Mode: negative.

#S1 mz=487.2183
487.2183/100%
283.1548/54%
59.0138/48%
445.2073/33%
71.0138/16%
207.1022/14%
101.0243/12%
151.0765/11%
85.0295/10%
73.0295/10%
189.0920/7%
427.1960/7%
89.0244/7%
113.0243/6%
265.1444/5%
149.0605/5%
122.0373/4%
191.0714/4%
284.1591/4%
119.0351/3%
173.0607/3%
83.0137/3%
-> Ion formula C23H35O11-; adduct and structure open. CE 27.5.
Fragment ions: 487.2183: C23H35O11- precursor; 283.1548: C15H23O5-; 265.1444: C15H21O4-; 191.0714: C11H11O3-; 189.0920: C12H13O2-; 173.0607: C11H9O2-; 151.0765: C9H11O2-; 149.0605: C9H9O2-; 119.0351: C4H7O4-; 113.0243: C5H5O3-; 101.0243: C4H5O3-; 89.0244: C3H5O3-; 85.0295: C4H5O2-; 83.0137: C4H3O2-; 73.0295: C3H5O2-; 71.0138: C3H3O2-; 59.0138: C2H3O2-

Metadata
Organism listed for the study: Euonymus alatus
MS platform: Q Exactive
Project: Reference metabolome of Euonymus alatus, several tissues, redundant spectra removed
